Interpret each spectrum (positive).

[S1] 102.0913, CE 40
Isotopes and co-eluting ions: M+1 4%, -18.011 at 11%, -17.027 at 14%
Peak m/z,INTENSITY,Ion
102.091,100,C5H12NO+ precursor
74.060,20,C3H8NO+ loss of C2H4
74.096,4,C4H12N+ loss of CO
58.065,4,C3H8N+ loss of C2H4O
60.044,4,C2H6NO+ loss of C3H6
97.007,4,
Result: Composition C5H12NO+; not identified further. Likely class: Carboxylic acids and derivatives. RT 19.6 min.

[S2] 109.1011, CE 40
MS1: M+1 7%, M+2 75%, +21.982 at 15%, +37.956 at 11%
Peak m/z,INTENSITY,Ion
109.101,100,C8H13+ precursor
67.054,70,C5H7+ loss of C3H6
81.070,31,C6H9+ loss of C2H4
79.054,14,C6H7+ loss of C2H6
91.054,8,
107.086,5,
Result: Composition C8H13+; not identified further. RT 19.7 min.

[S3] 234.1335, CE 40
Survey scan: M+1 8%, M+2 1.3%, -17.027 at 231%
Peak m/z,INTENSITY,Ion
217.107,100,C10H17O5+ loss of NH3
173.081,52,C8H13O4+ loss of C2H7NO
144.993,35,
155.070,32,C8H11O3+ loss of C2H9NO2
111.044,29,C6H7O2+ loss of C4H13NO3
83.049,11,C5H7O+ loss of C5H13NO4
178.123,7,
101.060,7,C5H9O2+ loss of C5H11NO3
55.054,6,C4H7+ loss of C6H13NO5
112.073,6,
89.060,5,C4H9O2+ loss of C6H11NO3
217.131,5,
129.054,5,C6H9O3+ loss of C4H11NO2
199.096,4,C10H15O4+ loss of H2O + NH3
Result: Composition C10H20NO5+; not identified further. RT 19.6 min.

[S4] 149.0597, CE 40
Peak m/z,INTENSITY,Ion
121.028,100,C7H5O2+ loss of C2H4
65.039,39,C5H5+ loss of C4H4O2
121.039,31,
93.033,21,C6H5O+ loss of C3H4O
149.059,14,C9H9O2+ precursor
105.033,13,C7H5O+ loss of C2H4O
111.044,10,C6H7O2+ loss of C3H2
Result: Composition C9H9O2+; not identified further. RT 19.6 min.
Chance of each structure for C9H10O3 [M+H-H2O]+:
  Ethyl salicylate, CCOC(=O)c1ccccc1O 0.20
  2-Ethoxybenzoic acid, CCOc1ccccc1C(=O)O 0.03
  other 0.77

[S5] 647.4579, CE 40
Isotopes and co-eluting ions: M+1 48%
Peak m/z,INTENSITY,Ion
647.458,100,C42H64O3P+ precursor
147.117,29,C11H15+
235.052,18,C12H12O3P+
57.070,17,C4H9+
291.116,16,C23H15+
347.178,12,C27H23+
441.292,6,
95.049,5,
71.937,3,
119.086,3,C9H11+
245.266,3,
185.114,3,
178.115,2,
94.859,2,
Result: Likely formula C42H63O3P ([M+H]+, ion C42H64O3P+). Likely class: Benzene and substituted derivatives. RT 19.6 min.
Chance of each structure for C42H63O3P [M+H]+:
  Irgafos 168, CC(C)(C)c1ccc(OP(Oc2ccc(C(C)(C)C)cc2C(C)(C)C)Oc2ccc(C(C)(C)C)cc2C(C)(C)C)c(C(C)(C)C)c1 0.30
  tris(3,5-ditert-butylphenyl) phosphite, CC(C)(C)c1cc(OP(Oc2cc(C(C)(C)C)cc(C(C)(C)C)c2)Oc2cc(C(C)(C)C)cc(C(C)(C)C)c2)cc(C(C)(C)C)c1 0.07
  other 0.63

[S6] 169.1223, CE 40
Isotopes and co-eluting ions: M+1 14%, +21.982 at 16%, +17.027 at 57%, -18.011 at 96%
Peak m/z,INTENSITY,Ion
93.070,100,C7H9+ loss of C3H8O2
123.116,70,C9H15+ loss of CH2O2
107.085,66,C8H11+ loss of C2H6O2
81.070,65,C6H9+ loss of C4H8O2
109.064,60,C7H9O+ loss of C3H8O
123.080,47,C8H11O+ loss of C2H6O
109.101,45,C8H13+ loss of C2H4O2
169.121,36,C10H17O2+ precursor
151.111,33,C10H15O+ loss of H2O
95.085,32,C7H11+ loss of C3H6O2
133.101,29,C10H13+ loss of 2 H2O
71.049,26,C4H7O+ loss of C6H10O
111.080,25,C7H11O+ loss of C3H6O
96.045,25,
113.059,20,C6H9O2+ loss of C4H8
Result: Likely formula C10H16O2 ([M+H]+, ion C10H17O2+). RT 19.6 min.

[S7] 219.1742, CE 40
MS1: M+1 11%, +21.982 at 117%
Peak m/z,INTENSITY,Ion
219.174,100,C15H23O+ precursor
203.143,26,C14H19O+ loss of CH4
141.000,6,
161.132,5,C12H17+ loss of C3H6O
95.049,5,C6H7O+ loss of C9H16
201.970,4,
121.101,4,C9H13+ loss of C6H10O
105.045,4,
57.070,4,C4H9+ loss of C11H14O
176.971,3,
133.101,3,C10H13+ loss of C5H10O
69.070,3,C5H9+ loss of C10H14O
177.975,3,
71.085,3,C5H11+ loss of C10H12O
119.086,2,C9H11+ loss of C6H12O
105.070,2,C8H9+ loss of C7H14O
175.918,2,
107.085,2,C8H11+ loss of C7H12O
Result: Composition C15H23O+; not identified further. RT 19.6 min.
Chance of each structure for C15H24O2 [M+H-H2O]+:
  3,5-Di-tert-butyl-4-hydroxybenzyl alcohol, CC(C)(C)c1cc(CO)cc(C(C)(C)C)c1O 0.30
  other 0.70

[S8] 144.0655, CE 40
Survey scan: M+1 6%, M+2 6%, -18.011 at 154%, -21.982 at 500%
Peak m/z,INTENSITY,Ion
144.066,100,C6H10NO3+ precursor
98.060,55,C5H8NO+ loss of CH2O2
126.055,35,C6H8NO2+ loss of H2O
108.045,8,C6H6NO+ loss of 2 H2O
Result: Composition C6H10NO3+; not identified further. RT 19.7 min.

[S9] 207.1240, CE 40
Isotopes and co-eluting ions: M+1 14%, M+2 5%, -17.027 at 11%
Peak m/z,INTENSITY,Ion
165.113,100,C8H13N4+ loss of C2H2O
207.124,35,C10H15N4O+ precursor
115.964,34,
83.060,32,C4H7N2+ loss of C6H8N2O
148.087,30,C8H10N3+ loss of C2H5NO
124.087,27,C6H10N3+ loss of C4H5NO
166.098,17,C8H12N3O+ loss of C2H3N
133.975,6,
137.096,5,
116.972,5,
66.034,4,C4H4N+ loss of C6H11N3O
Result: Composition C10H15N4O+; not identified further. RT 19.6 min.

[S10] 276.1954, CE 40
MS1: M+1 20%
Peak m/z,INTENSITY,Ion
234.185,100,C15H24NO+ loss of C2H2O
276.196,26,C17H26NO2+ precursor
233.189,18,C16H25O+ loss of HNCO
57.070,14,C4H9+
258.885,8,
178.122,8,C11H16NO+ loss of C6H10O
177.127,7,C12H17O+ loss of C5H9NO
217.158,6,C15H21O+ loss of C2H5NO
161.096,6,C11H13O+ loss of C6H13NO
220.133,4,C13H18NO2+ loss of C4H8
Result: Composition C17H26NO2+; not identified further. RT 19.7 min.

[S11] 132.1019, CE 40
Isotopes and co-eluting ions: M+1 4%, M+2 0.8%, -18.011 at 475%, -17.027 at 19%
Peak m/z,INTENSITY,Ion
132.102,100,C6H14NO2+ precursor
114.091,21,C6H12NO+ loss of H2O
70.065,8,C4H8N+ loss of C2H6O2
88.076,8,C4H10NO+ loss of C2H4O
84.081,2,C5H10N+ loss of CH4O2
90.055,1,
86.096,1,C5H12N+ loss of CH2O2
86.060,1,
Result: [M+H]+ of C6H13NO2. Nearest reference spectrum 4-(2-Hydroxyethyl)morpholine, OCCN1CCOCC1; the fit is partial, so an isomer is as likely. RT 19.7 min.

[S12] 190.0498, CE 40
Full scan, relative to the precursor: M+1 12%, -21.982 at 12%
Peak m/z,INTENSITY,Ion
149.023,100,C8H5O3+ loss of C2H3N
116.070,18,
98.060,11,
121.028,10,C7H5O2+ loss of C3H3NO
Result: Tentative composition C10H8NO3+. RT 19.6 min.

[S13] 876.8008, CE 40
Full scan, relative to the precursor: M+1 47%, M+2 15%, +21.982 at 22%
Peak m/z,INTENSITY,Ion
577.518,100,C37H69O4+
603.537,47,
95.085,19,C7H11+
81.070,16,C6H9+
67.054,14,C5H7+
69.070,12,C5H9+
83.085,12,C6H11+
109.101,10,C8H13+
79.054,8,C6H7+
71.085,8,C5H11+
93.070,8,C7H9+
97.101,7,C7H13+
579.528,6,
121.101,6,C9H13+
Result: Level 3: TG 52:2 | C55H102O6 | [M+NH4]+. RT 19.6 min.

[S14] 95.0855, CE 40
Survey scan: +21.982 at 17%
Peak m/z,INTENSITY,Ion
95.085,100,C7H11+ precursor
67.054,48,C5H7+ loss of C2H4
55.054,15,C4H7+ loss of C3H4
93.070,11,
68.050,7,
61.986,6,
Result: Composition C7H11+; not identified further. RT 19.7 min.

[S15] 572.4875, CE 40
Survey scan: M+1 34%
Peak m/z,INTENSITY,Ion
383.314,100,C23H43O4+ loss of C10H23NO2
231.988,22,
95.086,22,C7H11+
75.020,17,
71.085,16,C5H11+
264.061,15,
Result: Composition C33H66NO6+; not identified further. Likely class: Glycerolipids. RT 19.6 min.

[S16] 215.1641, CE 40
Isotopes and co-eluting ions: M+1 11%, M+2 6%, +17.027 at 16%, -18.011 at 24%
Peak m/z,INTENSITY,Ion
127.112,100,C8H15O+ loss of C4H8O2
109.101,20,C8H13+ loss of C4H10O3
71.049,17,C4H7O+ loss of C8H16O2
160.156,9,
55.055,9,C4H7+ loss of C8H16O3
95.085,8,C7H11+ loss of C5H12O3
60.986,7,
57.070,7,C4H9+ loss of C8H14O3
Result: Composition C12H23O3+; not identified further. RT 19.7 min.

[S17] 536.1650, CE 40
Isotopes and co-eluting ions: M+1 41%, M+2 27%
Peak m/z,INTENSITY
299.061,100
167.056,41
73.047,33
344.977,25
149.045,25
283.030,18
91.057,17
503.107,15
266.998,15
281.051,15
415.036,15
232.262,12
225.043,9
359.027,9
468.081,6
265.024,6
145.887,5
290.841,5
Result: No confident match or formula. RT 19.6 min.

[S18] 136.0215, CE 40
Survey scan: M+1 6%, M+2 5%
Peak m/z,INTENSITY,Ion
136.021,100,C7H6NS+ precursor
109.011,3,C6H5S+ loss of HCN
119.035,1,
91.054,1,
Result: Composition C7H6NS+; not identified further. RT 19.6 min.

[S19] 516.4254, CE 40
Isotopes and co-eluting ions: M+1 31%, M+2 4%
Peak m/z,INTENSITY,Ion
355.284,100,C21H39O4+ loss of C8H19NO2
57.070,57,C4H9+
327.252,54,C19H35O4+ loss of C10H23NO2
127.112,20,C8H15O+
81.070,12,C6H9+
71.085,10,C5H11+
155.143,10,C10H19O+
85.101,9,C6H13+
95.085,8,C7H11+
109.101,4,C8H13+
Result: Likely formula C29H54O6 ([M+NH4]+, ion C29H58NO6+). RT 19.7 min.

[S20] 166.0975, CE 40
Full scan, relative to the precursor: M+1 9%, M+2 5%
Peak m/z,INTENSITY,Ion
124.087,100,C6H10N3+ loss of C2H2O
166.098,30,C8H12N3O+ precursor
73.065,7,C4H9O+ loss of C4H3N3
125.071,5,C6H9N2O+ loss of C2H3N
115.964,4,
Result: Composition C8H12N3O+; not identified further. Likely class: Organonitrogen compounds. RT 19.7 min.

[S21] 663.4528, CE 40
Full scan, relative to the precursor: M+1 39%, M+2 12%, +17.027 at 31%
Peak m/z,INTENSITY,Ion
607.391,100,C38H56O4P+ loss of C4H8
327.078,86,C18H16O4P+
551.330,76,C34H48O4P+ loss of C8H16
439.202,75,C26H32O4P+
383.140,64,C22H24O4P+
495.265,60,C30H40O4P+ loss of C12H24
663.453,44,C42H64O4P+ precursor
57.070,28,C4H9+
251.046,20,C12H12O4P+
302.118,7,
233.902,7,
169.992,6,
452.772,6,
86.992,6,
307.114,5,
Result: C42H64O4P+ fits the precursor and fragments; [M+H]+ of C42H63O4P. Structure not assigned. RT 19.6 min.

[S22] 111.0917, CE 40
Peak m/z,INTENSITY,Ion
111.092,100,C6H11N2+ precursor
69.070,32,C5H9+ loss of CH2N2
55.054,15,C4H7+ loss of C2H4N2
70.065,9,C4H8N+ loss of C2H3N
93.070,8,
83.060,6,C4H7N2+ loss of C2H4
69.045,3,C3H5N2+ loss of C3H6
Result: Composition C6H11N2+; not identified further. RT 19.6 min.

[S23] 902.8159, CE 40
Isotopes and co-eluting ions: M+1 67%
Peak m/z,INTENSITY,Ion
603.534,100,C39H71O4+
95.085,12,C7H11+
81.070,11,C6H9+
69.070,11,C5H9+
67.054,10,C5H7+
83.085,9,C6H11+
93.070,7,C7H9+
121.101,6,C9H13+
109.101,6,C8H13+
97.101,5,C7H13+
135.117,5,C10H15+
79.054,4,C6H7+
Result: [M+NH4]+ of TG 54:3, C57H104O6 (rule-based lipid annotation). RT 19.7 min.

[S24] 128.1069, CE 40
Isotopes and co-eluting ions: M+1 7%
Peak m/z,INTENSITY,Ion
128.107,100,C7H14NO+ precursor
69.070,23,C5H9+ loss of C2H5NO
60.044,22,C2H6NO+ loss of C5H8
100.075,5,C5H10NO+ loss of C2H4
58.065,5,C3H8N+ loss of C4H6O
Result: Composition C7H14NO+; not identified further. RT 19.6 min.
Chance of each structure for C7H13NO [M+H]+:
  N-cyclopentylacetamide, CC(=O)NC1CCCC1 0.09
  2,4,4-trimethyl-5,6-dihydro-1,3-oxazine, CC1=NC(C)(C)CCO1 0.04
  other 0.87

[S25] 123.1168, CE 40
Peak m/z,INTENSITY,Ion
81.070,100,C6H9+ loss of C3H6
123.117,87,C9H15+ precursor
80.049,35,
95.085,24,C7H11+ loss of C2H4
67.054,21,C5H7+ loss of C4H8
96.044,18,
79.054,17,C6H7+ loss of C3H8
78.916,9,
Result: Composition C9H15+; not identified further. RT 19.6 min.

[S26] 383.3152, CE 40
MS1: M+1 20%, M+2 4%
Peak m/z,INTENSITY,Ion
383.315,100,C23H43O4+ precursor
71.085,54,C5H11+
95.085,45,C7H11+
155.143,43,C10H19O+
81.070,41,C6H9+
85.101,34,C6H13+
57.070,31,C4H9+
193.134,30,
313.179,13,
67.054,12,C5H7+
165.139,11,
71.044,8,
304.277,7,
137.133,7,C10H17+
86.878,6,
308.676,6,
124.113,6,
59.906,6,
Result: Composition C23H43O4+; not identified further. Likely class: Glycerolipids. Possibly formed in the source. RT 19.6 min.

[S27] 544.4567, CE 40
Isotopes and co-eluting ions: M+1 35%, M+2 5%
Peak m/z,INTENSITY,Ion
355.284,100,C21H39O4+ loss of C10H23NO2
383.315,44,C23H43O4+ loss of C8H19NO2
57.070,42,C4H9+
71.085,20,C5H11+
228.919,18,
95.085,16,C7H11+
81.070,14,C6H9+
155.143,14,C10H19O+
85.101,12,C6H13+
127.112,9,C8H15O+
304.294,9,
67.054,8,C5H7+
140.817,4,
Result: Likely formula C31H58O6 ([M+NH4]+, ion C31H62NO6+). Likely class: Glycerolipids. RT 19.7 min.

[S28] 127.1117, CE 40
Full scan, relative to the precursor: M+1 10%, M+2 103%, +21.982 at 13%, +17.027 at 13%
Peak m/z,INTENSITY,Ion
81.070,100,C6H9+ loss of C2H6O
109.065,74,
109.101,46,C8H13+ loss of H2O
127.112,27,C8H15O+ precursor
55.055,24,C4H7+ loss of C4H8O
57.034,20,C3H5O+ loss of C5H10
79.054,18,C6H7+ loss of C2H8O
67.055,16,C5H7+ loss of C3H8O
69.033,15,C4H5O+ loss of C4H10
109.049,13,
53.039,12,C4H5+ loss of C4H10O
Result: Composition C8H15O+; not identified further. RT 19.6 min.

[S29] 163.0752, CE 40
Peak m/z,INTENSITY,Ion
105.033,100,C7H5O+ loss of C3H6O
163.075,32,C10H11O2+ precursor
89.060,11,
57.070,10,
107.085,9,C8H11+ loss of C2O2
145.065,7,C10H9O+ loss of H2O
95.049,6,C6H7O+ loss of C4H4O
93.070,6,C7H9+ loss of C3H2O2
117.069,5,C9H9+ loss of CH2O2
135.044,5,C8H7O2+ loss of C2H4
77.038,5,C6H5+ loss of C4H6O2
121.101,4,
55.054,4,C4H7+ loss of C6H4O2
Result: Composition C10H11O2+; not identified further. RT 19.6 min.
Chance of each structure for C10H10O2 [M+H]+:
  Allyl benzoate, C=CCOC(=O)c1ccccc1 0.20
  Benzoylacetone, CC(=O)CC(=O)c1ccccc1 0.10
  cyclopropyl benzoate, O=C(OC1CC1)c1ccccc1 0.06
  other 0.64

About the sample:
Instrument: Thermo Q Exactive HF-X Orbitrap
Run type: pooled QC
Method: data-dependent MS/MS, positive mode
Sample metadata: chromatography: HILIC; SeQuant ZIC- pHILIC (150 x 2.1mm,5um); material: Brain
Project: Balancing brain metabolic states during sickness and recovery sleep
